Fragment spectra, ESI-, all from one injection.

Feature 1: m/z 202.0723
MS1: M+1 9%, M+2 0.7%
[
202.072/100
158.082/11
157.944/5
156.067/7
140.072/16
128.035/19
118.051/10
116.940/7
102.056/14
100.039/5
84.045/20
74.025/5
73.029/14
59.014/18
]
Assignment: Fragment formulas: 140.072 C7H10NO2-, 128.035 C5H6NO3-, 84.045 C4H6NO-, 59.014 C2H3O2-. Ion formula C8H12NO5-; adduct and structure open. (p = 1.00). RT 66 s. Collision energy 30.

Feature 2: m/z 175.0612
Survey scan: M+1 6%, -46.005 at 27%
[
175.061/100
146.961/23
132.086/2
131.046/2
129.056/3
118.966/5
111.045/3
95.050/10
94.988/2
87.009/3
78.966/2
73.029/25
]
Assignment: Fragment formulas: 95.050 C6H7O-, 73.029 C3H5O2-. Ion formula C7H11O5-; adduct and structure open. (p = 1.00). RT 69 s. Collision energy 30.

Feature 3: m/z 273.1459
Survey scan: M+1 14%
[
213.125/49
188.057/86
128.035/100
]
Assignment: Main product ions: 188.057 C7H10NO5-, 128.035 C5H6NO3-. Ion formula C12H21N2O5-; adduct and structure open. Class: Carboxylic acids and derivatives. (p = 0.93). RT 79 s. Collision energy 30.

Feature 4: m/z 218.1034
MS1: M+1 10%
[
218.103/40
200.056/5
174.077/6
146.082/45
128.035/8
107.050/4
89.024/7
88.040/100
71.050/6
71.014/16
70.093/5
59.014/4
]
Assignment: Assigned ions: 146.082 C6H12NO3-, 88.040 C3H6NO2-, 71.050 C4H7O-, 71.014 C3H3O2-, 59.014 C2H3O2-. Neutral formula C9H17NO5 ([M-H]-); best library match pantothenic acid, SMILES CC(C)(CO)C(O)C(=O)NCCC(=O)O. Stereochemistry is not determined. Compound class: Organic oxygen compounds > Organooxygen compounds. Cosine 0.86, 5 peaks. RT 80 s. Collision energy 30.

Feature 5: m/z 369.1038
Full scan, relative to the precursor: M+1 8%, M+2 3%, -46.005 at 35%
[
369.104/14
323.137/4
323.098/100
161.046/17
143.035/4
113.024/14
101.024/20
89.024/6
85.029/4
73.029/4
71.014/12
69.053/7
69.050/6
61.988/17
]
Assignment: Assigned ions: 323.098 C12H19O10-, 161.046 C6H9O5-, 101.024 C4H5O3-. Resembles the [M+HCOO]- spectrum of Trehalose (OCC1OC(OC2OC(CO)C(O)C(O)C2O)C(O)C(O)C1O, m/z 387.1144); the precursor differs by -H2O. That gives C13H21O12-. The scaffold is a hypothesis. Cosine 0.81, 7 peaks. RT 82 s. Collision energy 30.

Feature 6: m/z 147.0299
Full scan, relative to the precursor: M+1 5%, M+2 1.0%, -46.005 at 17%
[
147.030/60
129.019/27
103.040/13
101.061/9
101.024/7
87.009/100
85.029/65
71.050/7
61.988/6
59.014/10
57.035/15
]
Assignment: Fragments: 87.009 C3H3O3-, 85.029 C4H5O2-. Ion formula C5H7O5-; adduct and structure open. (p = 1.00). RT 91 s. Collision energy 30.

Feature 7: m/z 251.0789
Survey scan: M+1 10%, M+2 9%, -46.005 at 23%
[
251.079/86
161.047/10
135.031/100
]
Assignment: Assigned ions: 161.047 C7H5N4O-, 135.031 C5H3N4O-. Ion formula C10H11N4O4-; adduct and structure open. Class: Purine nucleosides. (p = 1.00). RT 92 s. Collision energy 30.

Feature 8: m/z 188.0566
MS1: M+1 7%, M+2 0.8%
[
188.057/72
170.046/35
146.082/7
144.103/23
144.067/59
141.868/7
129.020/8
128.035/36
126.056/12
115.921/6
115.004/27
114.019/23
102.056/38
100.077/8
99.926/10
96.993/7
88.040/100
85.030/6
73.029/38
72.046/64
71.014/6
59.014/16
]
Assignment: Ion formula C7H10NO5-; adduct and structure open. Class: Carboxylic acids and derivatives. (p = 1.00). RT 94 s. Collision energy 30.

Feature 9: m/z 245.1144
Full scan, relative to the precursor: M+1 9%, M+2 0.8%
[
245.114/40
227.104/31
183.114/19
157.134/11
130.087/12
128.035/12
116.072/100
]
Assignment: The precursor loses H2O (water) to 227.104, C5H7NO3 (pyroglutamic acid) to 116.072. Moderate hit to Val-Glu, CC(C)C(N)C(=O)NC(CCC(=O)O)C(=O)O; C10H18N2O5 as [M-H]-. The formula is firmer than the structure. Compound class: Carboxylic acids and derivatives. RT 97 s. Collision energy 30.

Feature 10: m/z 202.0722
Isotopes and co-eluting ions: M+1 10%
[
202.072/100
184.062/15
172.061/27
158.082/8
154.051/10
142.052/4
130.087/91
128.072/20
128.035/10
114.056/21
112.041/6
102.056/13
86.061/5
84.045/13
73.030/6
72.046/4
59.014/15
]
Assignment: Main product ions: 172.061 C7H10NO4-, 130.087 C6H12NO2-. Ion formula C8H12NO5-; adduct and structure open. Class: Carboxylic acids and derivatives. (p = 0.97). RT 98 s. Collision energy 30.

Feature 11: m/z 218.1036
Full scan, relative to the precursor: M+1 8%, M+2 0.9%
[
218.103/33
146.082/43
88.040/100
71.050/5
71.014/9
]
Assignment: Fragments: 146.082 C6H12NO3-, 88.040 C3H6NO2-, 71.014 C3H3O2-. pantothenic acid, C9H17NO5, [M-H]-, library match (level 2). SMILES CC(C)(CO)C(O)C(=O)NCCC(=O)O. Compound class: Organic oxygen compounds > Organooxygen compounds. RT 111 s. Collision energy 30.

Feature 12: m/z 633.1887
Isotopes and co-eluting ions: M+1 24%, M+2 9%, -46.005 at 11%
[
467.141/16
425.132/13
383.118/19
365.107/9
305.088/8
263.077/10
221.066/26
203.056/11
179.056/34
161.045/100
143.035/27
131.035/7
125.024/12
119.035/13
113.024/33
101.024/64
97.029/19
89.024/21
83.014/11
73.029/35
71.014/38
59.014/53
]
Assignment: Assigned ions: 161.045 C6H9O5-, 101.024 C4H5O3-. Ion formula C23H37O20-; adduct and structure open. Class: Organooxygen compounds. (p = 0.98). RT 112 s. Collision energy 30.

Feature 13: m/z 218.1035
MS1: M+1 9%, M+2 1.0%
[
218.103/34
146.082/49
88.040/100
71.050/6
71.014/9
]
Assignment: Main product ions: 146.082 C6H12NO3-, 88.040 C3H6NO2-, 71.014 C3H3O2-. Neutral formula C9H17NO5 ([M-H]-); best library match pantothenic acid, SMILES CC(C)(CO)C(O)C(=O)NCCC(=O)O. Class: Organic oxygen compounds / Organooxygen compounds. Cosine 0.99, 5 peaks. RT 127 s. Collision energy 30.

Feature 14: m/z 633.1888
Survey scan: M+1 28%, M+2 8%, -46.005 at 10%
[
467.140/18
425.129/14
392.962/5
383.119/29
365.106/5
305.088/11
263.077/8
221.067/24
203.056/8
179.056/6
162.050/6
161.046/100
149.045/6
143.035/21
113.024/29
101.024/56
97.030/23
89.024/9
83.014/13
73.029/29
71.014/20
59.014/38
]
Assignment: Main product ions: 161.046 C6H9O5-, 101.024 C4H5O3-, 59.014 C2H3O2-. Ion formula C23H37O20-; adduct and structure open. Class: Organooxygen compounds. (p = 0.98). RT 129 s. Collision energy 30.

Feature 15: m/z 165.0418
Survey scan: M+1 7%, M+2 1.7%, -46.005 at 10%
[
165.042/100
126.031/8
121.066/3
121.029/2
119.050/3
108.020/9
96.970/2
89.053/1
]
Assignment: Assigned ions: 126.031 C4H4N3O2-, 108.020 C4H2N3O-. Ion formula C6H5N4O2-; adduct and structure open. Class: Imidazopyrimidines. (p = 1.00). RT 130 s. Collision energy 30.

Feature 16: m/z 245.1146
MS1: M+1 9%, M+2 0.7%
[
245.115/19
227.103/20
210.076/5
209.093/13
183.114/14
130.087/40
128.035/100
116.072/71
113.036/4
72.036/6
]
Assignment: Assigned ions: 227.103 C10H15N2O4-, 209.093 C10H13N2O3-, 183.114 C9H15N2O2-, 130.087 C6H12NO2-, 128.035 C5H6NO3-, 116.072 C5H10NO2-. Ion formula C10H17N2O5-; adduct and structure open. Class: Carboxylic acids and derivatives. (p = 1.00). RT 139 s. Collision energy 30.

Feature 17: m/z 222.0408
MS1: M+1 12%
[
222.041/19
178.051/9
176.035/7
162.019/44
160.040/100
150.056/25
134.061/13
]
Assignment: Peaks explained: 178.051 C9H8NO3-, 160.040 C9H6NO2-, 150.056 C8H8NO2-, 134.061 C8H8NO-. Ion formula C10H8NO5-; adduct and structure open. Class: Indoles and derivatives. (p = 1.00). RT 141 s. Collision energy 30.

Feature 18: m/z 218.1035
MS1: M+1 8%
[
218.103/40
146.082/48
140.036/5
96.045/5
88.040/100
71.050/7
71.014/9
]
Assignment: Peaks explained: 146.082 C6H12NO3-, 140.036 C6H6NO3-, 96.045 C5H6NO-, 88.040 C3H6NO2-, 71.050 C4H7O-, 71.014 C3H3O2-. [M-H]- of C9H17NO5: pantothenic acid, CC(C)(CO)C(O)C(=O)NCCC(=O)O. Class: Organooxygen compounds. (p = 0.96). RT 143 s. Collision energy 30.
Structure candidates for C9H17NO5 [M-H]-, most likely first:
  pantothenic acid, CC(C)(CO)C(O)C(=O)NCCC(=O)O: 0.96
  something else: 0.04

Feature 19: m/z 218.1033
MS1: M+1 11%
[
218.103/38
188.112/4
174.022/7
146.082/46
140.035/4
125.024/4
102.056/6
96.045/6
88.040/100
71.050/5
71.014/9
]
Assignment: Peaks explained: 146.082 C6H12NO3-, 102.056 C4H8NO2-, 96.045 C5H6NO-, 88.040 C3H6NO2-, 71.050 C4H7O-, 71.014 C3H3O2-. [M-H]- of C9H17NO5: pantothenic acid, CC(C)(CO)C(O)C(=O)NCCC(=O)O. Class: Organooxygen compounds. (p = 0.96). RT 158 s. Collision energy 30.
Structure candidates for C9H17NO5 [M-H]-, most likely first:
  pantothenic acid, CC(C)(CO)C(O)C(=O)NCCC(=O)O: 0.96
  something else: 0.04

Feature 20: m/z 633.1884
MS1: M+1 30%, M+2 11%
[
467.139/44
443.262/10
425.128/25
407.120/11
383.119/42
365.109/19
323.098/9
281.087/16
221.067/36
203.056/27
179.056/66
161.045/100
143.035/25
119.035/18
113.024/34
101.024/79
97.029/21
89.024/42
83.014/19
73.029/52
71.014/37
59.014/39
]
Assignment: Fragment formulas: 179.056 C6H11O6-, 161.045 C6H9O5-, 101.024 C4H5O3-, 73.029 C3H5O2-. Ion C23H37O20-, likely [M+HCOO]- of C22H36O18; structure open. Class: Organooxygen compounds. (p = 0.97). RT 160 s. Collision energy 30.

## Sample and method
Mass spectrometer: Thermo Scientific Q Exactive Plus
Accession: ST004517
